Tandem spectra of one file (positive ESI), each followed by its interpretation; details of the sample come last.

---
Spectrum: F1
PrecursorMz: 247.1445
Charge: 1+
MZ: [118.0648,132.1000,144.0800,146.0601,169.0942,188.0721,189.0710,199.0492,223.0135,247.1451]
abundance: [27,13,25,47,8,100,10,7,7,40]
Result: Ion formula C14H19N2O2+; adduct and structure open. RT = 101 s.
Assigned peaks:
247.1451: C14H19N2O2+ precursor
188.0721: C11H10NO2+ (C3H9N lost)
146.0601: C9H8NO+ (C5H11NO lost)
118.0648: C8H8N+ (C6H11NO2 lost)

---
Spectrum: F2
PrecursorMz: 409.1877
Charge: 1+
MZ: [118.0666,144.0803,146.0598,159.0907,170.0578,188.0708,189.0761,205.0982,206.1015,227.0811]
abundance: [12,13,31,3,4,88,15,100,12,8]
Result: Ion formula C22H25N4O4+; adduct and structure open. Class: Indoles and derivatives. RT = 91 s.
Assigned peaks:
227.0811: C13H11N2O2+ (C9H14N2O2 lost)
205.0982: C11H13N2O2+
188.0708: C11H10NO2+
146.0598: C9H8NO+
144.0803: C10H10N+

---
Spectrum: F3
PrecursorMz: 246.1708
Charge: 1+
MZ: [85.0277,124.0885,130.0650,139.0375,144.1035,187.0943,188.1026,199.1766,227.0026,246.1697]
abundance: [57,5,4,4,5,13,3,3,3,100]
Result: Ion formula C12H24NO4+; adduct and structure open. RT = 110 s.
Assigned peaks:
246.1697: C12H24NO4+ precursor
130.0650: C9H8N+ (C3H16O4 lost)
85.0277: C4H5O2+ (C8H19NO2 lost)

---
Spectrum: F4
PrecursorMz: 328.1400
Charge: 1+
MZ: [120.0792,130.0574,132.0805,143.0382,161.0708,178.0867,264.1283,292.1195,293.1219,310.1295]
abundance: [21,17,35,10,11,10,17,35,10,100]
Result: Ion formula C15H22NO7+; adduct and structure open. RT = 87 s.
Assigned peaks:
310.1295: C15H20NO6+ (H2O lost)
292.1195: C15H18NO5+ (2 H2O lost)
178.0867: C10H12NO2+ (C5H10O5 lost)
132.0805: C9H10N+ (C6H12O7 lost)

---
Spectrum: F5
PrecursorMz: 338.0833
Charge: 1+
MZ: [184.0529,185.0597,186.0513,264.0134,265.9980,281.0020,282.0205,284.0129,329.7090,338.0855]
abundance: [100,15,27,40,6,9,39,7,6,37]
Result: C13H21ClNO5S+; most likely C13H20ClNO5S as [M+H]+. No structure assigned. Class: Organic sulfuric acids and derivatives. RT = 121 s.
Assigned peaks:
338.0855: C13H21ClNO5S+ precursor
282.0205: C9H13ClNO5S+ (C4H8 lost)
186.0513: C12H10S+•
185.0597: C12H9O2+ (CH12ClNO3S lost)
184.0529: C9H11ClNO+ (C4H10O4S lost)

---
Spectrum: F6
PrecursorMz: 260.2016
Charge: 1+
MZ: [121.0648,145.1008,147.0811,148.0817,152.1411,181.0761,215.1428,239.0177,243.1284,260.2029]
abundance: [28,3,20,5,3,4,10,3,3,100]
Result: Ion formula C17H26NO+; adduct and structure open. RT = 183 s.
Assigned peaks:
260.2029: C17H26NO+ precursor
215.1428: C15H19O+ (C2H7N lost)
147.0811: C10H11O+ (C7H15N lost)
145.1008: C11H13+ (C6H13NO lost)
121.0648: C8H9O+ (C9H17N lost)

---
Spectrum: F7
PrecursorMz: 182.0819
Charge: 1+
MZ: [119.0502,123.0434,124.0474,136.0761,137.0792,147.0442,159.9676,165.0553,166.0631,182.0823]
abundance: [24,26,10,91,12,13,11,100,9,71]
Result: Neutral formula C9H11NO3 ([M+H]+); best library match Tyrosine, SMILES NC(Cc1ccc(O)cc1)C(=O)O. A positional isomer or stereoisomer could give the same spectrum. (Organic acids and derivatives > Carboxylic acids and derivatives). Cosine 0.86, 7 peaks. RT = 21 s.
Assigned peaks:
182.0823: C9H12NO3+ precursor
165.0553: C9H9O3+ (NH3 lost)
147.0442: C9H7O2+ (H2O + NH3 lost)
136.0761: C8H10NO+ (CH2O2 lost)
123.0434: C7H7O2+ (C2H5NO lost)
119.0502: C8H7O+ (CH5NO2 lost)

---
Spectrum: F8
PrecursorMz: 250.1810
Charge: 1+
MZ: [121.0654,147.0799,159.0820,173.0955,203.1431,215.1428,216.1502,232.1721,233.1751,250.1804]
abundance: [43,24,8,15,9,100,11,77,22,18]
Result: Ion formula C15H24NO2+; adduct and structure open. Class: Phenol ethers. RT = 172 s.
Assigned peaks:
250.1804: C15H24NO2+ precursor
216.1502: C15H20O+•
215.1428: C15H19O+ (H2O + NH3 lost)
203.1431: C14H19O+ (CH5NO lost)
173.0955: C12H13O+ (C3H11NO lost)
147.0799: C10H11O+ (C5H13NO lost)
121.0654: C8H9O+ (C7H15NO lost)

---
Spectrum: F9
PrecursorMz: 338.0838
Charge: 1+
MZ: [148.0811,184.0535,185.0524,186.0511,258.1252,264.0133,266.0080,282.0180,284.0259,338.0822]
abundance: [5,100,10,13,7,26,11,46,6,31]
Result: C13H21ClNO5S+; most likely C13H20ClNO5S as [M+H]+. No structure assigned. Class: Organic sulfuric acids and derivatives. RT = 118 s.
Assigned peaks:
338.0822: C13H21ClNO5S+ precursor
258.1252: C13H21ClNO2+ (SO3 lost)
186.0511: C12H10S+•
184.0535: C9H11ClNO+ (C4H10O4S lost)

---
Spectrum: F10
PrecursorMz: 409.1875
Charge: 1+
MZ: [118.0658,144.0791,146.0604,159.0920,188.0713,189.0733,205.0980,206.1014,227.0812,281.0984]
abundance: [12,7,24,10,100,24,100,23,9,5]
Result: Ion formula C22H25N4O4+; adduct and structure open. Class: Indoles and derivatives. RT = 92 s.
Assigned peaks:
227.0812: C13H11N2O2+ (C9H14N2O2 lost)
205.0980: C11H13N2O2+
188.0713: C11H10NO2+
159.0920: C10H11N2+
146.0604: C9H8NO+
118.0658: C8H8N+

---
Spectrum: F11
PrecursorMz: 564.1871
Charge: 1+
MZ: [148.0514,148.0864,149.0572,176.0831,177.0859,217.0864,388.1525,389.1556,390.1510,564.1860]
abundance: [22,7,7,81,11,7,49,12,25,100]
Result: C25H31ClN5O8+; most likely C25H30ClN5O8 as [M+H]+. No structure assigned. Class: Diazinanes. RT = 101 s.
Assigned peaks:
564.1860: C25H31ClN5O8+ precursor
148.0864: C8H10N3+
148.0514: C7H6N3O+
Possible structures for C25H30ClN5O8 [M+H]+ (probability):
O=C(O)C1OC(Oc2ccc(N3CCN(CCCn4nc5ccccn5c4=O)CC3)cc2Cl)C(O)C(O)C1O (in silico): 21%
not listed: 79%

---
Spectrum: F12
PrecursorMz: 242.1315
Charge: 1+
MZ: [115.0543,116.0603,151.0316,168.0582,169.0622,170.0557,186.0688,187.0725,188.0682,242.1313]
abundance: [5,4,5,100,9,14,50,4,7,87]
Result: [M+H]+ of C13H20ClNO: threo-Dihydrobupropion, CC(NC(C)(C)C)C(O)c1cccc(Cl)c1. Class: Benzene and substituted derivatives. RT = 175 s.
Assigned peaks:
242.1313: C13H21ClNO+ precursor
186.0688: C9H13ClNO+ from *NC(C)C(O)c1cccc(Cl)c1
168.0582: C9H11ClN+ (C4H10O lost)
115.0543: C9H7+ (C4H14ClNO lost)
Possible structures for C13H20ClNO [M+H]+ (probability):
threo-Dihydrobupropion, CC(NC(C)(C)C)C(O)c1cccc(Cl)c1: 96%
not listed: 4%

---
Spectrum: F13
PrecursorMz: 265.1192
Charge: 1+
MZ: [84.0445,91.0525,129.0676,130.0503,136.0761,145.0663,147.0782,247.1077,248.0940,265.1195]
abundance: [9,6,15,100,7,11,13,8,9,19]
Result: [M+H]+, C13H16N2O4, NC(=O)CCC(NC(=O)Cc1ccccc1)C(=O)O, Phenylacetylglutamine [level 2]. Class: Organic acids and derivatives / Carboxylic acids and derivatives. RT = 111 s.
Assigned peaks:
265.1195: C13H17N2O4+ precursor
247.1077: C13H15N2O3+ (H2O lost)
136.0761: C8H10NO+ from *NC(=O)Cc1ccccc1
130.0503: C5H8NO3+ from *C(CCC(N)=O)C(=O)O
84.0445: C4H6NO+ (C9H11NO3 lost)

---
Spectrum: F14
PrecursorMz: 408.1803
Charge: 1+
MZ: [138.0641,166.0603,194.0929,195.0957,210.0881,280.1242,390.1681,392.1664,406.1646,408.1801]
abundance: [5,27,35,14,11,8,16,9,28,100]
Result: Ion C17H23FN7O4+; neutral C17H22FN7O4, RDBE 10; structure open. RT = 153 s.
Assigned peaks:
408.1801: C17H23FN7O4+ precursor
390.1681: C17H21FN7O3+ (H2O lost)
280.1242: C14H17FN2O3+•

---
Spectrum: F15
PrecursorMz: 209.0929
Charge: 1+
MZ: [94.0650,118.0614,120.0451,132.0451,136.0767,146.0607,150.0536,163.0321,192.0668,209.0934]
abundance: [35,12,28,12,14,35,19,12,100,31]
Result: [M+H]+ of C10H12N2O3: Kynurenine, Nc1ccccc1C(=O)CC(N)C(=O)O. Class: Organooxygen compounds. RT = 59 s.
Assigned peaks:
209.0934: C10H13N2O3+ precursor
192.0668: C10H10NO3+ (NH3 lost)
146.0607: C9H8NO+ (CH5NO2 lost)
136.0767: C8H10NO+ from *CC(=O)c1ccccc1N
132.0451: C8H6NO+ (C2H7NO2 lost)
120.0451: C7H6NO+ from *C(=O)c1ccccc1N
94.0650: C6H8N+ from *c1ccccc1N
Possible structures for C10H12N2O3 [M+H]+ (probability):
Kynurenine, Nc1ccccc1C(=O)CC(N)C(=O)O: 92%
not listed: 8%

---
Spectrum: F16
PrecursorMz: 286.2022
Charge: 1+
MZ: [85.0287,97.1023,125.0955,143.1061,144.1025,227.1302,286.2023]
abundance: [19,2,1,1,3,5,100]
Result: Ion formula C15H28NO4+; adduct and structure open. Class: Fatty Acyls. RT = 186 s.
Assigned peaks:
286.2023: C15H28NO4+ precursor
144.1025: C7H14NO2+ (C8H14O2 lost)
125.0955: C8H13O+ (C7H15NO3 lost)
97.1023: C7H13+ (C8H15NO4 lost)
85.0287: C4H5O2+

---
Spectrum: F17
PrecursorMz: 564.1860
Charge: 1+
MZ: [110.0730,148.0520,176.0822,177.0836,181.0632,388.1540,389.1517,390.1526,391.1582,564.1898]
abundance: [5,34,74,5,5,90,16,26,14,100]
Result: C25H31ClN5O8+; most likely C25H30ClN5O8 as [M+H]+. No structure assigned. Class: Diazinanes. RT = 99 s.
Assigned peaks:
564.1898: C25H31ClN5O8+ precursor
388.1540: C19H23ClN5O2+ (C6H8O6 lost)
181.0632: C7H14ClO3+
176.0822: C9H10N3O+
148.0520: C6H11ClNO+
Possible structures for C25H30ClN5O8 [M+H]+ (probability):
O=C(O)C1OC(Oc2ccc(N3CCN(CCCn4nc5ccccn5c4=O)CC3)cc2Cl)C(O)C(O)C1O (in silico): 21%
not listed: 79%

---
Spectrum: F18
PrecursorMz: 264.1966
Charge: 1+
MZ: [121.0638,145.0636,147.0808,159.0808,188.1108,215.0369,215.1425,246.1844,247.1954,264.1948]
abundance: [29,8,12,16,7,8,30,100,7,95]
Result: C16H26NO2+; most likely C16H25NO2 as [M+H]+. No structure assigned. RT = 180 s.
Assigned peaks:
264.1948: C16H26NO2+ precursor
246.1844: C16H24NO+ (H2O lost)
215.1425: C15H19O+ (CH7NO lost)
147.0808: C10H11O+ (C6H15NO lost)
Possible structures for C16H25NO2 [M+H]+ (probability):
Tramadol, COc1cccc(C2(O)CCCCC2CN(C)C)c1: 36%
N-Desmethylvenlafaxine, CNCC(c1ccc(OC)cc1)C1(O)CCCCC1: 26%
COc1cccc(C2(C(C)O)CCCCN(C)C2)c1 (in silico): 4%
not listed: 34%

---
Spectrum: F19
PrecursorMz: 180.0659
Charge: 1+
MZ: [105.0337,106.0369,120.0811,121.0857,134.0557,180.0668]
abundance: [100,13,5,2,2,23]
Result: Ion formula C9H10NO3+; adduct and structure open. Class: Benzene and substituted derivatives. RT = 107 s.
Assigned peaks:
180.0668: C9H10NO3+ precursor
105.0337: C7H5O+ (C2H5NO2 lost)

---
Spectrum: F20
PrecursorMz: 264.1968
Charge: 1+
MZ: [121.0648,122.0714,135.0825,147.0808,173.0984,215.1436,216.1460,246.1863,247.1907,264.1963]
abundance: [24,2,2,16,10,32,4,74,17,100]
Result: [M+H]+ of C16H25NO2: N-Desmethylvenlafaxine, CNCC(c1ccc(OC)cc1)C1(O)CCCCC1. Class: Phenol ethers. RT = 179 s.
Assigned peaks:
264.1963: C16H26NO2+ precursor
246.1863: C16H24NO+ (H2O lost)
215.1436: C15H19O+ (CH7NO lost)
147.0808: C10H11O+ (C6H15NO lost)
121.0648: C8H9O+ (C8H17NO lost)
Possible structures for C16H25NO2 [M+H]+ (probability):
N-Desmethylvenlafaxine, CNCC(c1ccc(OC)cc1)C1(O)CCCCC1: 93%
not listed: 7%

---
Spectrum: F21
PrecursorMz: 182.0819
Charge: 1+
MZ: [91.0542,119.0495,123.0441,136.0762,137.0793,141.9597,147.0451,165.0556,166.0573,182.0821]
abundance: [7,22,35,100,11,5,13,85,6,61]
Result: Ion formula C9H12NO3+; adduct and structure open. Class: Carboxylic acids and derivatives. RT = 32 s.
Assigned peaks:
182.0821: C9H12NO3+ precursor
165.0556: C9H9O3+ (NH3 lost)
147.0451: C9H7O2+ (H2O + NH3 lost)
136.0762: C8H10NO+ (CH2O2 lost)
123.0441: C7H7O2+ (C2H5NO lost)
119.0495: C8H7O+ (CH5NO2 lost)
91.0542: C7H7+ (C2H5NO3 lost)

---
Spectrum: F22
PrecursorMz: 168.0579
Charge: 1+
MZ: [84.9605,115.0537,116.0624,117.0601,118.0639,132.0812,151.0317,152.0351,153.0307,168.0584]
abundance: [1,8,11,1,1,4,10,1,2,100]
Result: Ion formula C9H11ClN+; adduct and structure open. May be an in-source fragment. RT = 179 s.
Assigned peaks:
168.0584: C9H11ClN+ precursor
151.0317: C9H8Cl+ (NH3 lost)
132.0812: C9H10N+ (HCl lost)
116.0624: C9H8+•

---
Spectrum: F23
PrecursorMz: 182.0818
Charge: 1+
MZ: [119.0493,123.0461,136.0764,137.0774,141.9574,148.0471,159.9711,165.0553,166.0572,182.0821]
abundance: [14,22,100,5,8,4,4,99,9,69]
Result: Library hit: Tyrosine; C9H11NO3; [M+H]+; NC(Cc1ccc(O)cc1)C(=O)O. Class: Organic acids and derivatives / Carboxylic acids and derivatives. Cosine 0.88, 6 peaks. RT = 22 s.
Assigned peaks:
182.0821: C9H12NO3+ precursor
165.0553: C9H9O3+ (NH3 lost)
136.0764: C8H10NO+ (CH2O2 lost)
119.0493: C8H7O+ (CH5NO2 lost)

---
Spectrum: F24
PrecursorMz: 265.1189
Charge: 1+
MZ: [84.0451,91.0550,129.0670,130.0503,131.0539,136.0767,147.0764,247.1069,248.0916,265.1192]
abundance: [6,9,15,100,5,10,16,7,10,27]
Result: Putatively Phenylacetylglutamine (C13H16N2O4, [M+H]+): NC(=O)CCC(NC(=O)Cc1ccccc1)C(=O)O Stereochemistry is not determined. Compound class: Organic acids and derivatives / Carboxylic acids and derivatives. RT = 116 s.
Assigned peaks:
265.1192: C13H17N2O4+ precursor
248.0916: C13H14NO4+ (NH3 lost)
247.1069: C13H15N2O3+ (H2O lost)
147.0764: C5H11N2O3+ from *NC(CCC(N)=O)C(=O)O
136.0767: C8H10NO+ from *NC(=O)Cc1ccccc1
130.0503: C5H8NO3+ from *C(CCC(N)=O)C(=O)O
129.0670: C5H9N2O2+ (C8H8O2 lost)
91.0550: C7H7+ benzyl/tropylium
84.0451: C4H6NO+ (C9H11NO3 lost)

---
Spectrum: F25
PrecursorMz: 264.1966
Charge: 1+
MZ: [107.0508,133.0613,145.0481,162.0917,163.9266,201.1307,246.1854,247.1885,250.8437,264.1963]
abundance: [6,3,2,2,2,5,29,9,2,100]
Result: Ion formula C16H26NO2+; adduct and structure open. RT = 137 s.
Assigned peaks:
264.1963: C16H26NO2+ precursor
246.1854: C16H24NO+ (H2O lost)
162.0917: C10H12NO+ (C6H14O lost)

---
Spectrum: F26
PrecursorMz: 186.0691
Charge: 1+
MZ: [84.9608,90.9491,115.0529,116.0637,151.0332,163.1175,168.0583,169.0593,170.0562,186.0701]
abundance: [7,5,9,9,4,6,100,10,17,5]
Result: Ion formula C9H13ClNO+; adduct and structure open. May be an in-source fragment. RT = 179 s.
Assigned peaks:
186.0701: C9H13ClNO+ precursor
168.0583: C9H11ClN+ (H2O lost)

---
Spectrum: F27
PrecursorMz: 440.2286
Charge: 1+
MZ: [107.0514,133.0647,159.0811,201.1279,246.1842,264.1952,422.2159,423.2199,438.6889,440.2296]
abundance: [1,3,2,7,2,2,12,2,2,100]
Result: C22H34NO8+; most likely C22H33NO8 as [M+H]+. No structure assigned. Class: Organooxygen compounds. RT = 102 s.
Assigned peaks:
440.2296: C22H34NO8+ precursor
422.2159: C22H32NO7+ (H2O lost)
264.1952: C16H26NO2+ (C6H8O6 lost)
201.1279: C14H17O+
159.0811: C11H11O+
133.0647: C9H9O+
Possible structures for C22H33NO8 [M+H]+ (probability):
CN(C)CC(c1ccc(OC2OC(C(=O)O)C(O)C(O)C2O)cc1)C1(O)CCCCC1: 47%
CN(C)CC(c1ccc(O)cc1)C1(OC2OC(C(=O)O)C(O)C(O)C2O)CCCCC1 (in silico): 8%
not listed: 45%

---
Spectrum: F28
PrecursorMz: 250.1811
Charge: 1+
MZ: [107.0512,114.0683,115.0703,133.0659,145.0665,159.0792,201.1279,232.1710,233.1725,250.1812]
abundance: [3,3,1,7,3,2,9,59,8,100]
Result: N,O-Didesvenlafaxine, C15H23NO2, [M+H]+, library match (level 2). SMILES CNCC(c1ccc(O)cc1)C1(O)CCCCC1. Compound class: Organooxygen compounds. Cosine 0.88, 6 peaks. RT = 131 s.
Assigned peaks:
250.1812: C15H24NO2+ precursor
232.1710: C15H22NO+ (H2O lost)
201.1279: C14H17O+ (CH7NO lost)
133.0659: C9H9O+ (C6H15NO lost)

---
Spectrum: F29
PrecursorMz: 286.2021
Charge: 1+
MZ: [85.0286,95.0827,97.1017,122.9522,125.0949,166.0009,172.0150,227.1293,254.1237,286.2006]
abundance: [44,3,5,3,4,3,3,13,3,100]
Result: Ion formula C15H28NO4+; adduct and structure open. Class: Fatty Acyls. RT = 184 s.
Assigned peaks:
286.2006: C15H28NO4+ precursor
227.1293: C12H19O4+ (C3H9N lost)
97.1017: C7H13+ (C8H15NO4 lost)
85.0286: C4H5O2+

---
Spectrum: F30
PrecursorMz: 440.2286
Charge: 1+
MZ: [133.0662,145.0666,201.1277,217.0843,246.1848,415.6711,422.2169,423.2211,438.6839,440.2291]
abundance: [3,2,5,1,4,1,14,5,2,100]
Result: Ion formula C22H34NO8+; adduct and structure open. RT = 101 s.
Assigned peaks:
440.2291: C22H34NO8+ precursor
422.2169: C22H32NO7+ (H2O lost)
246.1848: C16H24NO+ (C6H10O7 lost)
201.1277: C14H17O+

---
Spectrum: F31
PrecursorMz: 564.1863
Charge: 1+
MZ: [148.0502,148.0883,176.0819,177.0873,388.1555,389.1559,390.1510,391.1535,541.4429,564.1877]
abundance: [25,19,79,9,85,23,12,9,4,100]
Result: C25H31ClN5O8+; most likely C25H30ClN5O8 as [M+H]+. No structure assigned. Class: Diazinanes. RT = 102 s.
Assigned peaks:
564.1877: C25H31ClN5O8+ precursor
176.0819: C9H10N3O+
148.0883: C7H15ClN+
148.0502: C7H6N3O+
Possible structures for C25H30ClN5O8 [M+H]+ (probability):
O=C(O)C1OC(Oc2ccc(N3CCN(CCCn4nc5ccccn5c4=O)CC3)cc2Cl)C(O)C(O)C1O (in silico): 21%
not listed: 79%

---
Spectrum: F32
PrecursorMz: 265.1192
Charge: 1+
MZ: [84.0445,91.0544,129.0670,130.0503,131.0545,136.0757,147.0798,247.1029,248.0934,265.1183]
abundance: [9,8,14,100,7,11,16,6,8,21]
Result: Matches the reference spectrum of Phenylacetylglutamine. Formula C13H16N2O4, ion [M+H]+, structure NC(=O)CCC(NC(=O)Cc1ccccc1)C(=O)O. Class: Organic acids and derivatives / Carboxylic acids and derivatives. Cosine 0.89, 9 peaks. RT = 114 s.
Assigned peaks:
265.1183: C13H17N2O4+ precursor
248.0934: C13H14NO4+ (NH3 lost)
147.0798: C10H11O+ (C3H6N2O3 lost)
136.0757: C8H10NO+ from *NC(=O)Cc1ccccc1
130.0503: C5H8NO3+ from *C(CCC(N)=O)C(=O)O
129.0670: C5H9N2O2+ (C8H8O2 lost)
91.0544: C7H7+ benzyl/tropylium
84.0445: C4H6NO+ (C9H11NO3 lost)

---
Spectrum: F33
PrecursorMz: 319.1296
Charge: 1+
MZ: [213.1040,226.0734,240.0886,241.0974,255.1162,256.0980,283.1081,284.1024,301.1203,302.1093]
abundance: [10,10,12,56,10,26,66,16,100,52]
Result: C16H19N2O5+; most likely C16H18N2O5 as [M+H]+. No structure assigned. RT = 168 s.
Assigned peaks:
301.1203: C16H17N2O4+ (H2O lost)
283.1081: C16H15N2O3+ (2 H2O lost)
256.0980: C15H14NO3+ (CH5NO2 lost)
241.0974: C14H13N2O2+ (C2H6O3 lost)
240.0886: C11H14NO5+ (C5H5N lost)
226.0734: C13H10N2O2+•
213.1040: C13H13N2O+ (C3H6O4 lost)
Possible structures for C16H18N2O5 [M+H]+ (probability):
C=CC1=C(C)C(=O)NC1(O)C=C1NC(=O)C(CCC(=O)O)=C1C: 19%
C=CC1=C(C)C(=O)NC1=CC1(O)NC(=O)C(CCC(=O)O)=C1C: 8%
C=CC1=C(C)C(O)(C=C2NC(=O)C(CCC(=O)O)=C2C)NC1=O: 6%
not listed: 67%

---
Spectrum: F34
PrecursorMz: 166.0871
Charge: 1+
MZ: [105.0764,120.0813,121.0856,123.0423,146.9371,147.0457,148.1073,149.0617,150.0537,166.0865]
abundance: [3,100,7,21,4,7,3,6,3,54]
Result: C9H12NO2+; most likely C9H11NO2 as [M+H]+. No structure assigned. RT = 27 s.
Assigned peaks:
166.0865: C9H12NO2+ precursor
120.0813: C8H10N+ (CH2O2 lost)
Possible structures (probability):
Phenylalanine, NC(Cc1ccccc1)C(=O)O as [M+H]+: 26%
Cinnamic acid, O=C(O)C=Cc1ccccc1 as [M+NH4]+: 11%
not listed: 63%

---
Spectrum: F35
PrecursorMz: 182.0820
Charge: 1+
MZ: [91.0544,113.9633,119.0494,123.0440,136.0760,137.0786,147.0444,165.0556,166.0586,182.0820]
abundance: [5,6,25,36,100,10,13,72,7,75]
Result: Tyrosine, C9H11NO3, [M+H]+, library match (level 2). SMILES NC(Cc1ccc(O)cc1)C(=O)O. (Organic acids and derivatives > Carboxylic acids and derivatives). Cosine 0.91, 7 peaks. RT = 33 s.
Assigned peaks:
182.0820: C9H12NO3+ precursor
165.0556: C9H9O3+ (NH3 lost)
147.0444: C9H7O2+ (H2O + NH3 lost)
136.0760: C8H10NO+ (CH2O2 lost)
123.0440: C7H7O2+ (C2H5NO lost)
119.0494: C8H7O+ (CH5NO2 lost)
91.0544: C7H7+ (C2H5NO3 lost)

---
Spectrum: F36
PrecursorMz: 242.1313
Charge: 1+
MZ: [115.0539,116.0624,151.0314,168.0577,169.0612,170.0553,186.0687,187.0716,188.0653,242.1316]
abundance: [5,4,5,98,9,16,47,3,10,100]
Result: [M+H]+ of C13H20ClNO: threo-Dihydrobupropion, CC(NC(C)(C)C)C(O)c1cccc(Cl)c1. Class: Benzene and substituted derivatives. RT = 174 s.
Assigned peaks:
242.1316: C13H21ClNO+ precursor
186.0687: C9H13ClNO+ from *NC(C)C(O)c1cccc(Cl)c1
168.0577: C9H11ClN+ (C4H10O lost)
115.0539: C9H7+ (C4H14ClNO lost)
Possible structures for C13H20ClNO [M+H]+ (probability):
threo-Dihydrobupropion, CC(NC(C)(C)C)C(O)c1cccc(Cl)c1: 96%
not listed: 4%

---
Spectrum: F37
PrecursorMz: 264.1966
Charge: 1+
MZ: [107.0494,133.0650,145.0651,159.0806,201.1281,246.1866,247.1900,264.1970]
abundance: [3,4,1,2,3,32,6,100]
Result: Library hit: Desvenlafaxine; C16H25NO2; [M+H]+; C1CCCCC1(O)C(CN(C)C)c1ccc(O)cc1. (Organic oxygen compounds / Organooxygen compounds). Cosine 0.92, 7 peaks. RT = 135 s.
Assigned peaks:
264.1970: C16H26NO2+ precursor
246.1866: C16H24NO+ (H2O lost)
201.1281: C14H17O+ (C2H9NO lost)
145.0651: C10H9O+ (C6H17NO lost)
133.0650: C9H9O+ (C7H17NO lost)

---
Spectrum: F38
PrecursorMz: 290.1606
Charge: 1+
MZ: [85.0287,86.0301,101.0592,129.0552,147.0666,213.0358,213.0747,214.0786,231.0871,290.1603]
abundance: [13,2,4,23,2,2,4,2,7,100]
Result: Ion formula C13H24NO6+; adduct and structure open. Class: Fatty Acyls. RT = 90 s.
Assigned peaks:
290.1603: C13H24NO6+ precursor
231.0871: C10H15O6+ (C3H9N lost)
129.0552: C6H9O3+ (C7H15NO3 lost)
101.0592: C5H9O2+ (C8H15NO4 lost)
85.0287: C4H5O2+

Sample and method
Species: Homo sapiens
MS platform: maXis 4G
Preparation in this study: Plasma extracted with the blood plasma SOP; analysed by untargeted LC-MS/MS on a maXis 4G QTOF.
Material: blood plasma
Clinical group: healthy
Study: Nobel twin study blood plasma
